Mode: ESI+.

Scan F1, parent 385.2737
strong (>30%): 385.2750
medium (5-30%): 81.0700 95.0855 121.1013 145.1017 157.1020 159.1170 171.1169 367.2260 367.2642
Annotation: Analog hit: 9-acetyl-17-hydroxy-10,14-dimethyl-20-oxahexacyclo[11.9.0.0<2,10>.0<4,9>.0<14, 19>.0<19,21>]docosane | CC(=O)C12CCCCC1CC1C3CC4OC45CC(O)CCC5(C)C3CCC12C | [M+H]+ | delta -2.0157 | -H2. Formula C25H36O3, [M+H]+. The formula is firmer than the structure. Elutes at 4.6 min.
Peak formulas, by exact mass: 385.2750 C25H37O3+ precursor | 367.2642 C25H35O2+ loss of H2O | 171.1169 C13H15+ | 159.1170 C12H15+ | 157.1020 C12H13+ | 145.1017 C11H13+ | 121.1013 C9H13+ | 95.0855 C7H11+ | 81.0700 C6H9+

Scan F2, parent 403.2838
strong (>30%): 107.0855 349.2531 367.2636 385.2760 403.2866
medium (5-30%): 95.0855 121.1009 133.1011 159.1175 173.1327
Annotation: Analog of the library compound (CC(CCC(=O)O)C1CCC2C3C(=O)CC4CC(=O)CCC4(C)C3CCC12C); mass difference +14.0157, +CH2. Formula C25H38O4, [M+H]+. The formula is firmer than the structure. Elutes at 4.6 min.
Peak formulas, by exact mass: 403.2866 C25H39O4+ precursor | 385.2760 C25H37O3+ loss of H2O | 367.2636 C25H35O2+ loss of 2 H2O | 349.2531 C25H33O+ loss of 3 H2O | 173.1327 C13H17+ | 159.1175 C12H15+ | 133.1011 C10H13+ | 121.1009 C9H13+ | 107.0855 C8H11+ | 95.0855 C7H11+

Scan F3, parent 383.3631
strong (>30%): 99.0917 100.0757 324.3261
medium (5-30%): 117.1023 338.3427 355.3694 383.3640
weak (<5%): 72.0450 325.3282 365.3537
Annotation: Ion C23H47N2O2+, likely [M+H]+ of C23H46N2O2; structure open. Elutes at 8.1 min.
Peak formulas, by exact mass: 383.3640 C23H47N2O2+ precursor | 355.3694 C22H47N2O+ loss of CO | 338.3427 C22H44NO+ loss of CH3NO | 324.3261 C21H42NO+ loss of C2H5NO | 117.1023 C5H13N2O+ | 100.0757 C5H10NO+ | 99.0917 C5H11N2+

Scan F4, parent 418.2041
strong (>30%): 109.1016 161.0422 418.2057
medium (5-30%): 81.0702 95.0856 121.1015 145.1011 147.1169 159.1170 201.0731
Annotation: The ion is C23H32NO4S+. Elutes at 4.6 min.
Peak formulas, by exact mass: 418.2057 C23H32NO4S+ precursor | 201.0731 C13H13S+ | 161.0422 C10H9S+ | 159.1170 C12H15+ | 147.1169 C11H15+ | 145.1011 C11H13+ | 121.1015 C9H13+ | 109.1016 C8H13+ | 95.0856 C7H11+ | 81.0702 C6H9+

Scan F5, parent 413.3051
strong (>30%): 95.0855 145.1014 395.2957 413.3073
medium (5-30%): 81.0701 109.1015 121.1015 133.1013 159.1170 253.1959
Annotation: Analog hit: diosgenin | CC1CCC2(OC1)OC1CC3C4CC=C5CC(O)CCC5(C)C4CCC3(C)C1C2C | [M+H-H2O]+ | delta +15.9949 | +O. That gives C27H41O3+. The scaffold is a hypothesis. Elutes at 4.6 min.
Peak formulas, by exact mass: 413.3073 C27H41O3+ precursor | 395.2957 C27H39O2+ loss of H2O | 253.1959 C19H25+ | 159.1170 C12H15+ | 145.1014 C11H13+ | 133.1013 C10H13+ | 121.1015 C9H13+ | 109.1015 C8H13+ | 95.0855 C7H11+ | 81.0701 C6H9+

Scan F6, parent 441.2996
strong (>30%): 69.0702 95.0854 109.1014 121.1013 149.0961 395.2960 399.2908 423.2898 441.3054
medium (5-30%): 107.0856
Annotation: The ion is C28H41O4+. Elutes at 4.6 min.
Peak formulas, by exact mass: 441.3054 C28H41O4+ precursor | 423.2898 C28H39O3+ loss of H2O | 399.2908 C26H39O3+ loss of C2H2O | 395.2960 C27H39O2+ loss of CH2O2 | 149.0961 C10H13O+ | 121.1013 C9H13+ | 109.1014 C8H13+ | 107.0856 C8H11+ | 95.0854 C7H11+ | 69.0702 C5H9+

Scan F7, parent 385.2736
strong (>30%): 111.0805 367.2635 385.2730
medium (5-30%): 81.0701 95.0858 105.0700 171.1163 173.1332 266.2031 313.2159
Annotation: The ion is C25H37O3+. Elutes at 5.6 min.
Peak formulas, by exact mass: 385.2730 C25H37O3+ precursor | 367.2635 C25H35O2+ loss of H2O | 313.2159 C21H29O2+ loss of C4H8O | 266.2031 C20H26+• | 173.1332 C13H17+ | 171.1163 C13H15+ | 111.0805 C7H11O+ | 105.0700 C8H9+ | 95.0858 C7H11+ | 81.0701 C6H9+

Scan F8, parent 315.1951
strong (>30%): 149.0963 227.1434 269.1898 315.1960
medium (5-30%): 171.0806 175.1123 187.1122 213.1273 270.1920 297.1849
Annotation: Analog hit: 9-hydroxy-1,4a-dimethyl-7-propan-2-yl-2,3,4,9,10,10a-hexahydrophenanthrene-1-carboxylic acid | CC(C)c1ccc2c(c1)C(O)CC1C(C)(C(=O)O)CCCC21C | [M+H-H2O]+ | delta +15.9949 | +O. Ion formula C20H27O3+. Reads as an extra oxygen (hydroxylated or oxidized form). The scaffold is a hypothesis. Elutes at 5.7 min.
Peak formulas, by exact mass: 315.1960 C20H27O3+ precursor | 297.1849 C20H25O2+ loss of H2O | 269.1898 C19H25O+ loss of CH2O2 | 227.1434 C16H19O+ loss of C4H8O2 | 213.1273 C15H17O+ | 187.1122 C13H15O+ | 175.1123 C12H15O+ | 171.0806 C12H11O+ | 149.0963 C10H13O+

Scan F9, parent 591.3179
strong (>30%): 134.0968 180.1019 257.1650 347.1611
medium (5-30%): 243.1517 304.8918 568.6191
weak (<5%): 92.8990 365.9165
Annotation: Ion C33H43N4O6+, likely [M+H]+ of C33H42N4O6; structure open. Elutes at 5.5 min.
Peak formulas, by exact mass: 347.1611 C18H23N2O5+ | 257.1650 C16H21N2O+ | 180.1019 C10H14NO2+ | 134.0968 C9H12N+

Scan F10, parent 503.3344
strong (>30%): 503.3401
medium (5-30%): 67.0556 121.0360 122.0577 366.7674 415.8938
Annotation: Unassigned. Elutes at 4.9 min.

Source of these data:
Sample origin: Rattus norvegicus
Instrument: Q Exactive
Study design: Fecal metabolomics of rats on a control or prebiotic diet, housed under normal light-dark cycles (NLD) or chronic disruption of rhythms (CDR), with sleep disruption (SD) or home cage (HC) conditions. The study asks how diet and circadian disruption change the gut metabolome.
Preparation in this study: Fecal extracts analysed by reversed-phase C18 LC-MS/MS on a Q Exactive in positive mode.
Treatment: prebiotic diet
Material: feces
Setting: chronic disruption of rhythms
Dataset: ONR Primary - Rat - fecal
Repository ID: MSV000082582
